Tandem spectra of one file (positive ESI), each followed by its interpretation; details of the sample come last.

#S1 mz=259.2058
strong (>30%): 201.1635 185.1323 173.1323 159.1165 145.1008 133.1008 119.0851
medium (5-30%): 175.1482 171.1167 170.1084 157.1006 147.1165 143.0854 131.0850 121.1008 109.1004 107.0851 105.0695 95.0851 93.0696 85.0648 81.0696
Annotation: The ion is C18H27O+. Eluted at 11.6 min.
Annotated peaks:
81.0696 C6H9+ (loss of C12H18O)
85.0648 C5H9O+ (loss of C13H18)
93.0696 C7H9+ (loss of C11H18O)
95.0851 C7H11+ (loss of C11H16O)
105.0695 C8H9+ (loss of C10H18O)
107.0851 C8H11+ (loss of C10H16O)
109.1004 C8H13+ (loss of C10H14O)
119.0851 C9H11+ (loss of C9H16O)
121.1008 C9H13+ (loss of C9H14O)
131.0850 C10H11+ (loss of C8H16O)
133.1008 C10H13+ (loss of C8H14O)
143.0854 C11H11+ (loss of C7H16O)
145.1008 C11H13+ (loss of C7H14O)
147.1165 C11H15+ (loss of C7H12O)
157.1006 C12H13+ (loss of C6H14O)
159.1165 C12H15+ (loss of C6H12O)
170.1084 C13H14+•
171.1167 C13H15+ (loss of C5H12O)
173.1323 C13H17+ (loss of C5H10O)
175.1482 C13H19+ (loss of C5H8O)
185.1323 C14H17+ (loss of C4H10O)
201.1635 C15H21+ (loss of C3H6O)

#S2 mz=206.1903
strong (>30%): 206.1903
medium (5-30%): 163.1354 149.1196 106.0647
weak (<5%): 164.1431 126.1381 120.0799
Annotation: Likely formula C14H23N ([M+H]+, ion C14H24N+). Eluted at 11.6 min.
Annotated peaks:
106.0647 C7H8N+ (loss of C7H16)
120.0799 C8H10N+ (loss of C6H14)
149.1196 C10H15N+•
163.1354 C11H17N+•
164.1431 C11H18N+ (loss of C3H6)
206.1903 precursor

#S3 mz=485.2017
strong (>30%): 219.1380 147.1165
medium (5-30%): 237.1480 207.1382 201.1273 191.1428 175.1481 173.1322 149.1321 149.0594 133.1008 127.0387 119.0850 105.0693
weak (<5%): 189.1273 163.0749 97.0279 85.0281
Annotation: The ion is C23H33O11+. Eluted at 11.7 min.
Annotated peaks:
85.0281 C4H5O2+
97.0279 C5H5O2+
105.0693 C8H9+
119.0850 C9H11+
127.0387 C6H7O3+
133.1008 C10H13+
147.1165 C11H15+
149.0594 C9H9O2+
149.1321 C11H17+
163.0749 C10H11O2+
173.1322 C13H17+
175.1481 C13H19+
189.1273 C13H17O+
191.1428 C13H19O+
201.1273 C14H17O+
207.1382 C13H19O2+
219.1380 C14H19O2+
237.1480 C14H21O3+

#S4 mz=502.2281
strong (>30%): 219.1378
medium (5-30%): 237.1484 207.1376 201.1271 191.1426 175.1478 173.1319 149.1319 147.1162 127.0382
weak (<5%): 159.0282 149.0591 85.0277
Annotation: Likely formula C23H32O11 ([M+NH4]+, ion C23H36NO11+). Eluted at 11.7 min.
Annotated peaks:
85.0277 C4H5O2+
127.0382 C6H7O3+
147.1162 C11H15+
149.0591 C9H9O2+
149.1319 C11H17+
159.0282 C6H7O5+
173.1319 C13H17+
175.1478 C13H19+
191.1426 C13H19O+
201.1271 C14H17O+
207.1376 C13H19O2+
219.1378 C14H19O2+
237.1484 C14H21O3+

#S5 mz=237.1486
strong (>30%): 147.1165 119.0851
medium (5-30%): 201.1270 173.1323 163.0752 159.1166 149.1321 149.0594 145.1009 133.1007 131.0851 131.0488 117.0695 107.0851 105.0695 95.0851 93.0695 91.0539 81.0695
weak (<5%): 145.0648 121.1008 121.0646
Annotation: Level 3: related to the [M+H]+ ion of 3-methylidene-4-[(E)-3-methyl-4-(4-methyl-5-oxooxolan-2-yl)but-2-enyl]oxolan-2-one, C=C1C(=O)OCC1CC=C(C)CC1CC(C)C(=O)O1, with -CO (-27.9949 Da). So [M+H]+ of C14H20O3. The formula is firmer than the structure. Co-elutes with S4, which gives this ion as a fragment: possibly formed in the source. Eluted at 11.7 min.
Annotated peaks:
81.0695 C6H9+ (loss of C8H12O3)
91.0539 C7H7+ (loss of C7H14O3)
93.0695 C7H9+ (loss of C7H12O3)
95.0851 C7H11+ (loss of C7H10O3)
105.0695 C8H9+ (loss of C6H12O3)
107.0851 C8H11+ (loss of C6H10O3)
117.0695 C9H9+ (loss of C5H12O3)
119.0851 C9H11+ (loss of C5H10O3)
121.0646 C8H9O+ (loss of C6H12O2)
121.1008 C9H13+ (loss of C5H8O3)
131.0851 C10H11+ (loss of C4H10O3)
133.1007 C10H13+ (loss of C4H8O3)
145.1009 C11H13+ (loss of C3H8O3)
147.1165 C11H15+ (loss of C3H6O3)
149.0594 C9H9O2+ (loss of C5H12O)
159.1166 C12H15+ (loss of C2H6O3)
163.0752 C10H11O2+ (loss of C4H10O)
173.1323 C13H17+ (loss of CH2O2 + H2O)
201.1270 C14H17O+ (loss of 2 H2O)

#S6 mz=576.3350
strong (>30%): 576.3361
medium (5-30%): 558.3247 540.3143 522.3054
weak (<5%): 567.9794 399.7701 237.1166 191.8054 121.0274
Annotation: No annotation. Eluted at 11.7 min.

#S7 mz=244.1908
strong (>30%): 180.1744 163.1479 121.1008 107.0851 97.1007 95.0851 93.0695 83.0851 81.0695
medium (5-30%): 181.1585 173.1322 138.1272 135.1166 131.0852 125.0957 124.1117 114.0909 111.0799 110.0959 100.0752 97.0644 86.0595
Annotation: The ion is C13H26NO3+. Class: Fatty Acyls. Eluted at 11.9 min.
Annotated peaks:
81.0695 C6H9+ (loss of C7H17NO3)
83.0851 C6H11+ (loss of C7H15NO3)
86.0595 C4H8NO+ (loss of C9H18O2)
93.0695 C7H9+ (loss of C6H17NO3)
95.0851 C7H11+ (loss of C6H15NO3)
97.0644 C6H9O+ (loss of C7H17NO2)
97.1007 C7H13+ (loss of C6H13NO3)
100.0752 C5H10NO+ (loss of C8H16O2)
107.0851 C8H11+ (loss of C5H15NO3)
110.0959 C7H12N+ (loss of C6H14O3)
111.0799 C7H11O+ (loss of C6H15NO2)
114.0909 C6H12NO+ (loss of C7H14O2)
121.1008 C9H13+ (loss of C4H13NO3)
124.1117 C8H14N+ (loss of C5H12O3)
125.0957 C8H13O+ (loss of C5H13NO2)
131.0852 C10H11+ (loss of C3H15NO3)
135.1166 C10H15+ (loss of C3H11NO3)
138.1272 C9H16N+ (loss of C4H10O3)
163.1479 C12H19+ (loss of CH7NO3)
173.1322 C13H17+ (loss of H9NO3)
180.1744 C12H22N+ (loss of CH2O2 + H2O)
181.1585 C12H21O+ (loss of CH5NO2)

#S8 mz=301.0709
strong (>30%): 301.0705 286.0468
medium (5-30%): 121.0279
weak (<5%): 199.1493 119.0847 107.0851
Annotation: The ion is C16H13O6+. Class: Flavonoids. Eluted at 11.9 min.
Annotated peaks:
121.0279 C7H5O2+ (loss of C9H8O4)
286.0468 C15H10O6+•
301.0705 precursor

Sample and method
Source: Sorghum bicolor
MS platform: Orbitrap Fusion
Method: HSS T3 reversed-phase LC, positive ESI, Orbitrap Fusion
Strain: accession PI56
Material: root
Title: Sorghum Root Metabolomics
Repository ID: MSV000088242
